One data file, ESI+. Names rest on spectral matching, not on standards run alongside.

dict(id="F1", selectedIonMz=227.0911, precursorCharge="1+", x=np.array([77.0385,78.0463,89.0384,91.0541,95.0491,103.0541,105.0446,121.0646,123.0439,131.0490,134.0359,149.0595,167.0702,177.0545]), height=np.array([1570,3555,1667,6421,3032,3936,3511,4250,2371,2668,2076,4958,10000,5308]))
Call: C11H15O5+; most likely C11H14O5 as [M+H]+. No structure assigned. It comes off at 2.0 min. Energy setting: 60.
Fragment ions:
- 177.0545: C10H9O3+ loss of CH6O2
- 167.0702: C9H11O3+ loss of C2H4O2
- 149.0595: C9H9O2+ loss of C2H6O3
- 134.0359: C8H6O2+•
- 131.0490: C9H7O+ loss of C2H8O4
- 123.0439: C7H7O2+
- 121.0646: C8H9O+
- 103.0541: C8H7+
- 95.0491: C6H7O+
- 91.0541: C7H7+
- 89.0384: C7H5+
- 78.0463: C6H6+•
- 77.0385: C6H5+

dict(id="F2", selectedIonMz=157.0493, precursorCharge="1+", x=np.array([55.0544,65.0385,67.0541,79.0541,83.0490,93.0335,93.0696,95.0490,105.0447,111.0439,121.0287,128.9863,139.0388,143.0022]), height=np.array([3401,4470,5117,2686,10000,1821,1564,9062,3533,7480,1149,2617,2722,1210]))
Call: Ion formula C7H9O4+; adduct and structure open. May be an in-source fragment. It comes off at 2.1 min. Energy setting: 60.
Fragment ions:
- 139.0388: C7H7O3+ loss of H2O
- 121.0287: C7H5O2+ loss of 2 H2O
- 111.0439: C6H7O2+ loss of CH2O2
- 95.0490: C6H7O+ loss of CH2O3
- 93.0335: C6H5O+ loss of CH2O2 + H2O
- 83.0490: C5H7O+ loss of C2H2O3
- 79.0541: C6H7+ loss of CH2O4
- 67.0541: C5H7+ loss of C2H2O4
- 65.0385: C5H5+ loss of C2H4O4
- 55.0544: C4H7+

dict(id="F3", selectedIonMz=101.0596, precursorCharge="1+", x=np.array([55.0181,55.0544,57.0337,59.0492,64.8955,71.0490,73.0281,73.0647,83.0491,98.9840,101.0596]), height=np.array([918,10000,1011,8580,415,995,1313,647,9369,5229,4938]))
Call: Ion formula C5H9O2+; adduct and structure open. It comes off at 1.7 min. Energy setting: 60.
Fragment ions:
- 101.0596: C5H9O2+ precursor
- 83.0491: C5H7O+ loss of H2O
- 73.0647: C4H9O+ loss of CO
- 73.0281: C3H5O2+ loss of C2H4
- 71.0490: C4H7O+ loss of CH2O
- 59.0492: C3H7O+ loss of C2H2O
- 57.0337: C3H5O+ loss of C2H4O
- 55.0544: C4H7+ loss of CH2O2
- 55.0181: C3H3O+ loss of C2H6O
Candidates, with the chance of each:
- 3-hydroxyisovaleric acid, CC(C)(O)CC(=O)O as [M+H-H2O]+: 30%
- Acetylacetone, CC(=O)CC(C)=O as [M+H]+: 7%
- CCC(=O)C(C)=O as [M+H]+: 4%
- 5-valerolactone, O=C1CCCCO1 as [M+H]+: 3%
- other: 56%

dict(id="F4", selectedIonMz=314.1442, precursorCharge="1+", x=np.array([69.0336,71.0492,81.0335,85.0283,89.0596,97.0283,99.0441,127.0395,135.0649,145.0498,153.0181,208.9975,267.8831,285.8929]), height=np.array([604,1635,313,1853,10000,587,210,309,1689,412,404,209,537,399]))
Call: Ion formula C11H24NO9+; adduct and structure open. It comes off at 1.8 min. Energy setting: 60.
Fragment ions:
- 153.0181: C7H5O4+
- 145.0498: C6H9O4+
- 135.0649: C5H11O4+
- 97.0283: C5H5O2+
- 89.0596: C4H9O2+
- 85.0283: C4H5O2+
- 71.0492: C4H7O+
- 69.0336: C4H5O+

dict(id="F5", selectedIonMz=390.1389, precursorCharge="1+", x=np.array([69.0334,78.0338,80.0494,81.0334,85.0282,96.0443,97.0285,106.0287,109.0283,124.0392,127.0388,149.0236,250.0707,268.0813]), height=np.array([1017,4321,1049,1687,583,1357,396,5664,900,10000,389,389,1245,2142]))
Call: Ion formula C16H24NO10+; adduct and structure open. It comes off at 1.7 min. Energy setting: 60.
Fragment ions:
- 268.0813: C12H14NO6+
- 124.0392: C6H6NO2+
- 109.0283: C6H5O2+
- 106.0287: C6H4NO+
- 96.0443: C5H6NO+
- 85.0282: C4H5O2+
- 81.0334: C5H5O+
- 80.0494: C5H6N+
- 78.0338: C5H4N+
- 69.0334: C4H5O+

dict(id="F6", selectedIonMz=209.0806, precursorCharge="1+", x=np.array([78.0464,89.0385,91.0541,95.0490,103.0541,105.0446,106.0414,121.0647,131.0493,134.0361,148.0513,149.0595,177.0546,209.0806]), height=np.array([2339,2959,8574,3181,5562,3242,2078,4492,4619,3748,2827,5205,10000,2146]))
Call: Ion formula C11H13O4+; adduct and structure open. It comes off at 1.9 min. Energy setting: 60.
Fragment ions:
- 209.0806: C11H13O4+ precursor
- 177.0546: C10H9O3+ loss of CH4O
- 149.0595: C9H9O2+ loss of C2H4O2
- 148.0513: C9H8O2+•
- 134.0361: C8H6O2+•
- 131.0493: C9H7O+ loss of C2H6O3
- 121.0647: C8H9O+ loss of C3H4O3
- 106.0414: C7H6O+•
- 103.0541: C8H7+
- 95.0490: C6H7O+
- 91.0541: C7H7+
- 89.0385: C7H5+
- 78.0464: C6H6+•

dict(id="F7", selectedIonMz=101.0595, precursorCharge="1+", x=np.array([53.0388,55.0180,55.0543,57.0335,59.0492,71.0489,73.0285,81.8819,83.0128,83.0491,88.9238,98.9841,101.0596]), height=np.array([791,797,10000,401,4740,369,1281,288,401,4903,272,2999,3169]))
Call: C5H9O2+; most likely C5H8O2 as [M+H]+. No structure assigned. Class: Lactones. It comes off at 2.0 min. Energy setting: 60.
Fragment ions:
- 101.0596: C5H9O2+ precursor
- 83.0491: C5H7O+ loss of H2O
- 73.0285: C3H5O2+ loss of C2H4
- 59.0492: C3H7O+ loss of C2H2O
- 57.0335: C3H5O+ loss of C2H4O
- 55.0543: C4H7+ loss of CH2O2
- 55.0180: C3H3O+ loss of C2H6O
- 53.0388: C4H5+ loss of CH4O2
Candidates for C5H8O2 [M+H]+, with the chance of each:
- 5-valerolactone, O=C1CCCCO1: 47%
- pent-2-enoic acid, CCC=CC(=O)O: 9%
- 4-ethyloxetan-2-one, CCC1CC(=O)O1: 5%
- other: 39%

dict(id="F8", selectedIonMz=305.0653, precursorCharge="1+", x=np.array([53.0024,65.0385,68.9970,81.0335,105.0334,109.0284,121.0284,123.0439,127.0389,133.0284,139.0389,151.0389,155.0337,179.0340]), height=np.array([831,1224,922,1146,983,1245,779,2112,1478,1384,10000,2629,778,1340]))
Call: C15H13O7+; most likely C15H12O7 as [M+H]+. No structure assigned. It comes off at 1.7 min. Energy setting: 60.
Fragment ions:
- 179.0340: C9H7O4+
- 155.0337: C7H7O4+
- 151.0389: C8H7O3+
- 139.0389: C7H7O3+
- 133.0284: C8H5O2+
- 127.0389: C6H7O3+
- 123.0439: C7H7O2+
- 121.0284: C7H5O2+
- 109.0284: C6H5O2+
- 105.0334: C7H5O+
- 81.0335: C5H5O+
- 68.9970: C3HO2+
- 65.0385: C5H5+
- 53.0024: C3HO+

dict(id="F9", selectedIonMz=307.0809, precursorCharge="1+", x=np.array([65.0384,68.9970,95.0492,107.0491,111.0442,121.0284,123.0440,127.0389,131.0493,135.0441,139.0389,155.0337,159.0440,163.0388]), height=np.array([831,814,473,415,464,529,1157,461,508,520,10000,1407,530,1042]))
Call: [M+H]+ of C15H14O7. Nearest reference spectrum Epigallocatechin, Oc1cc(O)c2c(c1)OC(c1cc(O)c(O)c(O)c1)C(O)C2; the fit is partial, so an isomer is as likely. Belongs to Phenylpropanoids and polyketides > Flavonoids. It comes off at 1.9 min. Energy setting: 60.
Fragment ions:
- 163.0388: C9H7O3+
- 159.0440: C10H7O2+
- 139.0389: C7H7O3+
- 131.0493: C9H7O+
- 127.0389: C6H7O3+
- 111.0442: C6H7O2+
- 107.0491: C7H7O+

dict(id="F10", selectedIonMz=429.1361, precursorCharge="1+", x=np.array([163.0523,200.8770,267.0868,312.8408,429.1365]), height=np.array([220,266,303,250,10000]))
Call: C17H26NaO11+; most likely C17H26O11 as [M+Na]+. No structure assigned. Another ion of the same compound would help confirm this. It comes off at 2.0 min. Energy setting: 60.
Fragment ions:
- 429.1365: C17H26NaO11+ precursor
- 267.0868: C13H15O6+

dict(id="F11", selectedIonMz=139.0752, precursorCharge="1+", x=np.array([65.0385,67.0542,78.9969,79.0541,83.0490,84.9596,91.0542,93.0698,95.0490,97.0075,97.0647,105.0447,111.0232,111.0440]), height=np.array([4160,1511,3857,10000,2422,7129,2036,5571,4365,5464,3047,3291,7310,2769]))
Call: Ion formula C8H11O2+; adduct and structure open. It comes off at 2.1 min. Energy setting: 60.
Fragment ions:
- 111.0440: C6H7O2+ loss of C2H4
- 97.0647: C6H9O+ loss of C2H2O
- 95.0490: C6H7O+ loss of C2H4O
- 93.0698: C7H9+ loss of CH2O2
- 91.0542: C7H7+ loss of CH4O2
- 83.0490: C5H7O+ loss of C3H4O
- 79.0541: C6H7+ loss of C2H4O2
- 67.0542: C5H7+ loss of C3H4O2
- 65.0385: C5H5+ loss of C3H6O2

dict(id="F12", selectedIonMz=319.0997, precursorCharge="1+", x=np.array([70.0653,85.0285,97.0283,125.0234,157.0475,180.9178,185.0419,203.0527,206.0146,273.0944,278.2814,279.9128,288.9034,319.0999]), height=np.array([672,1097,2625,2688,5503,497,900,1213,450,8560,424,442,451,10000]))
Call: C11H20NaO9+; most likely C11H20O9 as [M+Na]+. No structure assigned. It comes off at 1.8 min. Energy setting: 60.
Fragment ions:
- 319.0999: C11H20NaO9+ precursor
- 273.0944: C10H18NaO7+ loss of CH2O2
- 203.0527: C6H12NaO6+
- 185.0419: C6H10NaO5+
- 157.0475: C5H10NaO4+
- 125.0234: C6H5O3+
- 97.0283: C5H5O2+
- 85.0285: C4H5O2+

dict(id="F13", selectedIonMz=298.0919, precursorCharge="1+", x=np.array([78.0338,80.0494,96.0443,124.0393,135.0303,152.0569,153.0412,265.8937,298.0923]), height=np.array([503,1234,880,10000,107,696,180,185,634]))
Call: Best ion formula, uncertain: C13H16NO7+. It comes off at 1.8 min. Energy setting: 60.
Fragment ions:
- 298.0923: C13H16NO7+ precursor
- 124.0393: C6H6NO2+
- 96.0443: C5H6NO+
- 80.0494: C5H6N+
- 78.0338: C5H4N+

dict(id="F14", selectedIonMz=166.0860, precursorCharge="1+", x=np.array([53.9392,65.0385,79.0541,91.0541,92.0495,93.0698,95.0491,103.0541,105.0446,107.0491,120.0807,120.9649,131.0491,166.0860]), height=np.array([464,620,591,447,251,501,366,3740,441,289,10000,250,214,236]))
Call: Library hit: Phenylalanine; C9H11NO2; [M+H]+; O=C(O)C(N)Cc1ccccc1. No standard was run, so an isomer is possible. Belongs to Carboxylic acids and derivatives. It comes off at 1.9 min. Energy setting: 60.
Fragment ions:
- 166.0860: C9H12NO2+ precursor
- 120.0807: C8H10N+ phenylalanine immonium
- 107.0491: C7H7O+ loss of C2H5NO
- 103.0541: C8H7+ loss of CH5NO2
- 95.0491: C6H7O+ loss of C3H5NO
- 93.0698: C7H9+ (piece *Cc1ccccc1)
- 91.0541: C7H7+ benzyl/tropylium
- 79.0541: C6H7+ (piece *c1ccccc1)

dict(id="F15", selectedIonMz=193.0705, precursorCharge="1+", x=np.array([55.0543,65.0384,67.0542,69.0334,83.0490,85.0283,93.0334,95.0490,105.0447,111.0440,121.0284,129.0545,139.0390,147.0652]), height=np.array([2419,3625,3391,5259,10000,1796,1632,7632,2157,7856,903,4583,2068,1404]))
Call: Quinic acid, C7H12O6, [M+H]+, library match (level 2). SMILES O=C(O)C1(O)CC(O)C(O)C(O)C1. Compound class: Organooxygen compounds. It comes off at 2.0 min. Energy setting: 60.
Fragment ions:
- 139.0390: C7H7O3+ loss of 3 H2O
- 129.0545: C6H9O3+ loss of CH2O2 + H2O
- 121.0284: C7H5O2+ loss of H8O4
- 111.0440: C6H7O2+ loss of CH6O4
- 95.0490: C6H7O+ loss of CH6O5
- 93.0334: C6H5O+
- 85.0283: C4H5O2+
- 83.0490: C5H7O+
- 69.0334: C4H5O+
- 67.0542: C5H7+
- 65.0384: C5H5+
- 55.0543: C4H7+

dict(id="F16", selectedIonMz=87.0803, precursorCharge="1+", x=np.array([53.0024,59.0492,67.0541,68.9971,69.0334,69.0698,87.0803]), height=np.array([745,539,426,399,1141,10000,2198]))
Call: C5H11O+; most likely C5H10O as [M+H]+. No structure assigned. It comes off at 1.8 min. Energy setting: 60.
Fragment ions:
- 87.0803: C5H11O+ precursor
- 69.0698: C5H9+ loss of H2O
- 59.0492: C3H7O+ loss of C2H4
Candidates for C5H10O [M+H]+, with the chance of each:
- Cyclopentanol, OC1CCCC1: 25%
- 2-Methyltetrahydrofuran, CC1CCCO1: 5%
- Isoprenol, C=C(C)CCO: 4%
- Tetrahydropyran, C1CCOCC1: 3%
- other: 63%

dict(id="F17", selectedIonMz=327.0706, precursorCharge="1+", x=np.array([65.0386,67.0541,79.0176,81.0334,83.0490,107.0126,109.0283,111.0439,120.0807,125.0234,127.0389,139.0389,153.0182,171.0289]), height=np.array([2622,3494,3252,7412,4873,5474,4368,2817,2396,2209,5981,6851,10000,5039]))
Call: Ion C14H15O9+; neutral C14H14O9, RDBE 8; structure open. It comes off at 2.0 min. Energy setting: 60.
Fragment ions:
- 171.0289: C7H7O5+
- 153.0182: C7H5O4+
- 139.0389: C7H7O3+
- 127.0389: C6H7O3+
- 125.0234: C6H5O3+
- 111.0439: C6H7O2+
- 109.0283: C6H5O2+
- 83.0490: C5H7O+
- 81.0334: C5H5O+
- 79.0176: C5H3O+
- 67.0541: C5H7+
- 65.0386: C5H5+

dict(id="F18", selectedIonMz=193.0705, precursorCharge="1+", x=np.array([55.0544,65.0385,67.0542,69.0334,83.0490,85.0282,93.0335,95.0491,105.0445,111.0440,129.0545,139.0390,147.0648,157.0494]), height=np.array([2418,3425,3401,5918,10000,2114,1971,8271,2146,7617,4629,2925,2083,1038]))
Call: Quinic acid, C7H12O6, [M+H]+, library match (level 2). SMILES C1(O)(C(=O)O)CC(O)C(O)C(O)C1. (Organic oxygen compounds > Organooxygen compounds). It comes off at 1.9 min. Energy setting: 60.
Fragment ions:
- 157.0494: C7H9O4+ loss of 2 H2O
- 147.0648: C6H11O4+ loss of CH2O2
- 139.0390: C7H7O3+ loss of 3 H2O
- 129.0545: C6H9O3+ loss of CH2O2 + H2O
- 111.0440: C6H7O2+ loss of CH6O4
- 95.0491: C6H7O+ loss of CH6O5
- 93.0335: C6H5O+
- 85.0282: C4H5O2+
- 83.0490: C5H7O+
- 69.0334: C4H5O+
- 67.0542: C5H7+
- 65.0385: C5H5+
- 55.0544: C4H7+

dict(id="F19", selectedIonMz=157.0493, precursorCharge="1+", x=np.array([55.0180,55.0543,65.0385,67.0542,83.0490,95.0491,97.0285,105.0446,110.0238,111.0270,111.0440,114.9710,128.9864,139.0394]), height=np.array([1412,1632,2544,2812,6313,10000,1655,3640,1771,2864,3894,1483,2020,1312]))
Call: Ion formula C7H9O4+; adduct and structure open. May be an in-source fragment. It comes off at 1.7 min. Energy setting: 60.
Fragment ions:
- 139.0394: C7H7O3+ loss of H2O
- 111.0440: C6H7O2+ loss of CH2O2
- 97.0285: C5H5O2+ loss of C2H4O2
- 95.0491: C6H7O+ loss of CH2O3
- 83.0490: C5H7O+ loss of C2H2O3
- 67.0542: C5H7+ loss of C2H2O4
- 65.0385: C5H5+ loss of C2H4O4
- 55.0543: C4H7+
- 55.0180: C3H3O+

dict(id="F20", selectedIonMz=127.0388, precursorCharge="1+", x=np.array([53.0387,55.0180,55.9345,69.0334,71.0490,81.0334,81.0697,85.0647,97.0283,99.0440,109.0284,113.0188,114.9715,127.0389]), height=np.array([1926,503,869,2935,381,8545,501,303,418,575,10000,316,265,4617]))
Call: Ion formula C6H7O3+; adduct and structure open. Class: Organooxygen compounds. It comes off at 1.8 min. Energy setting: 60.
Fragment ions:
- 127.0389: C6H7O3+ precursor
- 109.0284: C6H5O2+ loss of H2O
- 99.0440: C5H7O2+ loss of CO
- 97.0283: C5H5O2+ loss of CH2O
- 81.0334: C5H5O+ loss of CH2O2
- 69.0334: C4H5O+ loss of C2H2O2
- 55.0180: C3H3O+ loss of C3H4O2
- 53.0387: C4H5+ loss of C2H2O3

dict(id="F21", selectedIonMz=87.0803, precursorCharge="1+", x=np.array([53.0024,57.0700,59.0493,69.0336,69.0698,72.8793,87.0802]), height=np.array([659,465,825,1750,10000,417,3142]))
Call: C5H11O+; most likely C5H10O as [M+H]+. No structure assigned. It comes off at 2.0 min. Energy setting: 60.
Fragment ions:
- 87.0802: C5H11O+ precursor
- 69.0698: C5H9+ loss of H2O
- 59.0493: C3H7O+ loss of C2H4
- 57.0700: C4H9+ loss of CH2O
Candidates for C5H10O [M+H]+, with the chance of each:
- Cyclopentanol, OC1CCCC1: 25%
- 2-Methyltetrahydrofuran, CC1CCCO1: 5%
- Isoprenol, C=C(C)CCO: 4%
- Tetrahydropyran, C1CCOCC1: 3%
- other: 63%

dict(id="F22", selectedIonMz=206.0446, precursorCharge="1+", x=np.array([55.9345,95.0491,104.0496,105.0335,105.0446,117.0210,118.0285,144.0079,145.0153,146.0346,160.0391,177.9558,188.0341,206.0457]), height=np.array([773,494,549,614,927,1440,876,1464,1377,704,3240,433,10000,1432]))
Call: C10H8NO4+; most likely C10H7NO4 as [M+H]+. No structure assigned. It comes off at 2.1 min. Energy setting: 60.
Fragment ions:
- 206.0457: C10H8NO4+ precursor
- 188.0341: C10H6NO3+ loss of H2O
- 160.0391: C9H6NO2+ loss of CH2O2
- 118.0285: C7H4NO+ loss of C3H4O3
- 105.0335: C7H5O+
- 104.0496: C7H6N+

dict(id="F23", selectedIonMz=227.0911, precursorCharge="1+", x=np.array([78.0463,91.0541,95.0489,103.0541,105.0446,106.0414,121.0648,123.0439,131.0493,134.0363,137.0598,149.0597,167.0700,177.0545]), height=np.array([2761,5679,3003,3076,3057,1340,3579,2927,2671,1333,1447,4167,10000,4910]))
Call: C11H15O5+; most likely C11H14O5 as [M+H]+. No structure assigned. It comes off at 1.9 min. Energy setting: 60.
Fragment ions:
- 177.0545: C10H9O3+ loss of CH6O2
- 167.0700: C9H11O3+ loss of C2H4O2
- 149.0597: C9H9O2+ loss of C2H6O3
- 137.0598: C8H9O2+ loss of C3H6O3
- 134.0363: C8H6O2+•
- 131.0493: C9H7O+ loss of C2H8O4
- 123.0439: C7H7O2+
- 121.0648: C8H9O+
- 106.0414: C7H6O+•
- 103.0541: C8H7+
- 95.0489: C6H7O+
- 91.0541: C7H7+
- 78.0463: C6H6+•

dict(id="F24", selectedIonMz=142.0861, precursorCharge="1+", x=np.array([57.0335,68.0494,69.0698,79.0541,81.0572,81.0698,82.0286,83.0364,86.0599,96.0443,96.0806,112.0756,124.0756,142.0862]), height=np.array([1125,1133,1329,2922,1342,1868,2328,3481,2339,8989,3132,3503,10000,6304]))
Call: C7H12NO2+; most likely C7H11NO2 as [M+H]+. No structure assigned. It comes off at 2.1 min. Energy setting: 60.
Fragment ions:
- 142.0862: C7H12NO2+ precursor
- 124.0756: C7H10NO+ loss of H2O
- 112.0756: C6H10NO+ loss of CH2O
- 96.0806: C6H10N+ loss of CH2O2
- 96.0443: C5H6NO+ loss of C2H6O
- 86.0599: C4H8NO+ loss of C3H4O
- 82.0286: C4H4NO+ loss of C3H8O
- 81.0698: C6H9+ loss of CH3NO2
- 79.0541: C6H7+ loss of CH5NO2
- 69.0698: C5H9+ loss of C2H3NO2
- 68.0494: C4H6N+ loss of C3H6O2
- 57.0335: C3H5O+ loss of C4H7NO
Candidates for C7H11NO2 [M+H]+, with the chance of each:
- CC(CO)C1C=CC(=O)N1 (in silico): 7%
- 2-(1,3-oxazol-5-yl)butan-1-ol, CCC(CO)c1cnco1: 5%
- 3-(3-hydroxypropylidene)pyrrolidin-2-one, O=C1NCCC1=CCCO: 3%
- other: 85%

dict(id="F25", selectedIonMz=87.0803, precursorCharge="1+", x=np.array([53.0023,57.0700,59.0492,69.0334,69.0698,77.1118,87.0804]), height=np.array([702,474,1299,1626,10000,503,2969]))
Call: C5H11O+; most likely C5H10O as [M+H]+. No structure assigned. It comes off at 2.1 min. Energy setting: 60.
Fragment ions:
- 87.0804: C5H11O+ precursor
- 69.0698: C5H9+ loss of H2O
- 59.0492: C3H7O+ loss of C2H4
- 57.0700: C4H9+ loss of CH2O
Candidates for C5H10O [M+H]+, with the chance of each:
- Cyclopentanol, OC1CCCC1: 25%
- 2-Methyltetrahydrofuran, CC1CCCO1: 5%
- Isoprenol, C=C(C)CCO: 4%
- Tetrahydropyran, C1CCOCC1: 3%
- other: 63%

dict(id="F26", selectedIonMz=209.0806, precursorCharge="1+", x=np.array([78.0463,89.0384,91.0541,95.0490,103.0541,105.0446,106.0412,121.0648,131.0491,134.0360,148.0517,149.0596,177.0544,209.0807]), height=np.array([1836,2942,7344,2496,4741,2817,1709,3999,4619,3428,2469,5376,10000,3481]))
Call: Tentative: Sinapaldehyde (C11H12O4, [M+H]+), C(C=O)=Cc1cc(OC)c(O)c(OC)c1, or a close isomer. Compound class: Benzenoids > Phenols. It comes off at 2.0 min. Energy setting: 60.
Fragment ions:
- 209.0807: C11H13O4+ precursor
- 177.0544: C10H9O3+ loss of CH4O
- 149.0596: C9H9O2+ loss of C2H4O2
- 148.0517: C9H8O2+•
- 134.0360: C8H6O2+•
- 131.0491: C9H7O+ loss of C2H6O3
- 121.0648: C8H9O+ loss of C3H4O3
- 106.0412: C7H6O+•
- 103.0541: C8H7+
- 91.0541: C7H7+
- 89.0384: C7H5+

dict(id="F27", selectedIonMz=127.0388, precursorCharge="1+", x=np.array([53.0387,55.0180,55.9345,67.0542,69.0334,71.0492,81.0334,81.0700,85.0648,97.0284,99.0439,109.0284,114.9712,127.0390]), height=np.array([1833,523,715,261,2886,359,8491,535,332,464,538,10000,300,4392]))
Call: Ion formula C6H7O3+; adduct and structure open. Class: Organooxygen compounds. May be an in-source fragment. It comes off at 2.0 min. Energy setting: 60.
Fragment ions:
- 127.0390: C6H7O3+ precursor
- 109.0284: C6H5O2+ loss of H2O
- 99.0439: C5H7O2+ loss of CO
- 97.0284: C5H5O2+ loss of CH2O
- 81.0334: C5H5O+ loss of CH2O2
- 69.0334: C4H5O+ loss of C2H2O2
- 55.0180: C3H3O+ loss of C3H4O2
- 53.0387: C4H5+ loss of C2H2O3

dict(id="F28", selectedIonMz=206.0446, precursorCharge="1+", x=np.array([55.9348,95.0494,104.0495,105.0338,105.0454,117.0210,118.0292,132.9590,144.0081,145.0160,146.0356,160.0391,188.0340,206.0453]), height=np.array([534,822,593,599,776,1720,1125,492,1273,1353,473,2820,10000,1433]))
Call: C10H8NO4+; most likely C10H7NO4 as [M+H]+. No structure assigned. It comes off at 1.8 min. Energy setting: 60.
Fragment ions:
- 206.0453: C10H8NO4+ precursor
- 188.0340: C10H6NO3+ loss of H2O
- 160.0391: C9H6NO2+ loss of CH2O2
- 118.0292: C7H4NO+ loss of C3H4O3
- 105.0338: C7H5O+
- 104.0495: C7H6N+

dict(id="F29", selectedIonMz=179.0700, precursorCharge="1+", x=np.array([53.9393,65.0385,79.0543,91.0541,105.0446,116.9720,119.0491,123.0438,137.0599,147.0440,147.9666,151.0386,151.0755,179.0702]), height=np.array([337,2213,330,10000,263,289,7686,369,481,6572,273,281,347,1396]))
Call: Ion formula C10H11O3+; adduct and structure open. It comes off at 1.7 min. Energy setting: 60.
Fragment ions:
- 179.0702: C10H11O3+ precursor
- 147.0440: C9H7O2+ loss of CH4O
- 137.0599: C8H9O2+ loss of C2H2O
- 119.0491: C8H7O+ loss of C2H4O2
- 91.0541: C7H7+ loss of C3H4O3
- 65.0385: C5H5+

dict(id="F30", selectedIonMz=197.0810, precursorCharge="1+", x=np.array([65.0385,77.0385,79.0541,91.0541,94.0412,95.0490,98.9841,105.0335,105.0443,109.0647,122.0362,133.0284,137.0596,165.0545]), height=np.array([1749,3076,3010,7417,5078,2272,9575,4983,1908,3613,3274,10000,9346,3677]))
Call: Ion formula C10H13O4+; adduct and structure open. It comes off at 2.0 min. Energy setting: 60.
Fragment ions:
- 165.0545: C9H9O3+ loss of CH4O
- 137.0596: C8H9O2+ loss of C2H4O2
- 133.0284: C8H5O2+ loss of C2H8O2
- 122.0362: C7H6O2+•
- 109.0647: C7H9O+ loss of C3H4O3
- 105.0335: C7H5O+ loss of C3H8O3
- 95.0490: C6H7O+
- 94.0412: C6H6O+•
- 91.0541: C7H7+
- 79.0541: C6H7+
- 77.0385: C6H5+
- 65.0385: C5H5+
Candidates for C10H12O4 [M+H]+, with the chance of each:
- 4-[(E)-2-hydroxyethenyl]-2,6-dimethoxyphenol, COc1cc(C=CO)cc(OC)c1O: 21%
- COC=Cc1cc(O)c(O)c(OC)c1 (in silico): 3%
- other: 76%

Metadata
Organism: Quercus ilex
Mass spectrometer: Thermo Q Exactive Orbitrap
Time: day 12
Material: leaf
Method: positive mode
Treatment: control (watered, not inoculated)
This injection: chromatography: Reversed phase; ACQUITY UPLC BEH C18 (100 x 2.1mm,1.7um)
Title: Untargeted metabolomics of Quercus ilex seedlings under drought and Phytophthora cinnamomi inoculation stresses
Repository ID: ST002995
